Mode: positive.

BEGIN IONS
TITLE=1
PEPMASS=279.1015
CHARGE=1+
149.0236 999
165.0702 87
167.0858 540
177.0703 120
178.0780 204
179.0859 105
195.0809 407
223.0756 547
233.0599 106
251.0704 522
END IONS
The ion is C18H15O3+. RT = 10.3 min Collision energy 40.
Peaks:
149.0236: C8H5O3+
165.0702: C13H9+
167.0858: C13H11+
177.0703: C14H9+
178.0780: C14H10+•
179.0859: C14H11+
195.0809: C14H11O+ (C4H4O2 lost)
223.0756: C15H11O2+ (C3H4O lost)
233.0599: C16H9O2+ (C2H6O lost)
251.0704: C16H11O3+ (C2H4 lost)

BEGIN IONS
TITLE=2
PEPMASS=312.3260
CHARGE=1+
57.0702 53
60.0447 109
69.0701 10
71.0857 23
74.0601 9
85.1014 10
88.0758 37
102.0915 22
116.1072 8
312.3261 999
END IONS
Ion C20H42NO+, likely [M+H]+ of C20H41NO; structure open. RT = 10.3 min Collision energy 40.
Chance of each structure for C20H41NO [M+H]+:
3,7,11,15-tetramethylhexadecanamide, CC(C)CCCC(C)CCCC(C)CCCC(C)CC(N)=O: 0.18
none of these: 0.82
Peaks:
57.0702: C4H9+
60.0447: C2H6NO+
69.0701: C5H9+
71.0857: C5H11+
74.0601: C3H8NO+
85.1014: C6H13+
88.0758: C4H10NO+
102.0915: C5H12NO+
116.1072: C6H14NO+
312.3261: C20H42NO+ (precursor)

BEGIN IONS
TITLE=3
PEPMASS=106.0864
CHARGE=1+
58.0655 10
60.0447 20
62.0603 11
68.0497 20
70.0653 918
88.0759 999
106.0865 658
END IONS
C4H11NO2, seen as [M+H]+; assigned to Diethanolamine, OCCNCCO. RT = 10.3 min Collision energy 40.
Chance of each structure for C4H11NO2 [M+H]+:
Diethanolamine, OCCNCCO: 0.92
none of these: 0.08
Peaks:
70.0653: C4H8N+ (2 H2O lost)
88.0759: C4H10NO+ (H2O lost)
106.0865: C4H12NO2+ (precursor)

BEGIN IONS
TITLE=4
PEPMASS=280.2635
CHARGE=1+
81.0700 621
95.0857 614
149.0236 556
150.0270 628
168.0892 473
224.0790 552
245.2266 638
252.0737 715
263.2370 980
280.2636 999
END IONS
The ion is C18H34NO+. RT = 10.4 min Collision energy 40.
Peaks:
81.0700: C6H9+
95.0857: C7H11+
245.2266: C18H29+ (H2O + NH3 lost)
263.2370: C18H31O+ (NH3 lost)
280.2636: C18H34NO+ (precursor)

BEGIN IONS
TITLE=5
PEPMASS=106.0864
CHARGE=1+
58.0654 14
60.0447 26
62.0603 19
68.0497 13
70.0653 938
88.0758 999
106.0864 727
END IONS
C4H11NO2, seen as [M+H]+; assigned to Diethanolamine, OCCNCCO. RT = 10.4 min Collision energy 40.
Chance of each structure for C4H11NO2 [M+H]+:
Diethanolamine, OCCNCCO: 0.92
none of these: 0.08
Peaks:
70.0653: C4H8N+ (2 H2O lost)
88.0758: C4H10NO+ (H2O lost)
106.0864: C4H12NO2+ (precursor)

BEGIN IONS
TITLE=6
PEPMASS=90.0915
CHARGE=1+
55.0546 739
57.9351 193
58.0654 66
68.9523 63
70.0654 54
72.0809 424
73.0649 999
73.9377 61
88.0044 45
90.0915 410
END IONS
The ion is C4H12NO+. RT = 10.3 min Collision energy 40.
Chance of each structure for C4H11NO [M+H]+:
4-Amino-1-butanol, NCCCCO: 0.12
none of these: 0.88
Peaks:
55.0546: C4H7+ (H2O + NH3 lost)
58.0654: C3H8N+ (CH4O lost)
72.0809: C4H10N+ (H2O lost)
73.0649: C4H9O+ (NH3 lost)
90.0915: C4H12NO+ (precursor)

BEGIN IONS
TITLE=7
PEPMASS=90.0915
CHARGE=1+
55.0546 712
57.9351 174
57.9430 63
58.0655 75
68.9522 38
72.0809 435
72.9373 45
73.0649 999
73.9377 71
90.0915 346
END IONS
The ion is C4H12NO+. RT = 10.4 min Collision energy 40.
Chance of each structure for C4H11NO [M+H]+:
4-Amino-1-butanol, NCCCCO: 0.12
none of these: 0.88
Peaks:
55.0546: C4H7+ (H2O + NH3 lost)
58.0655: C3H8N+ (CH4O lost)
72.0809: C4H10N+ (H2O lost)
73.0649: C4H9O+ (NH3 lost)
90.0915: C4H12NO+ (precursor)

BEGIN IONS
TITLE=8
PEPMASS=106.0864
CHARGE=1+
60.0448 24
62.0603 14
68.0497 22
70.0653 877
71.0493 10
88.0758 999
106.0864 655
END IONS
C4H11NO2, seen as [M+H]+; assigned to Diethanolamine, OCCNCCO. Likely class: Organonitrogen compounds. RT = 10.4 min Collision energy 40.
Chance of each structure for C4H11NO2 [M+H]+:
Diethanolamine, OCCNCCO: 0.92
none of these: 0.08
Peaks:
70.0653: C4H8N+ (2 H2O lost)
88.0758: C4H10NO+ (H2O lost)
106.0864: C4H12NO2+ (precursor)

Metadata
Sample origin: Mus musculus
Acquired on: Thermo Q Exactive HF hybrid Orbitrap
Sample metadata: treatment: room temperature control 23 C; time: 2 days; material: brown adipose tissue; genotype: wild type; method: positive mode, BEH C18
Study: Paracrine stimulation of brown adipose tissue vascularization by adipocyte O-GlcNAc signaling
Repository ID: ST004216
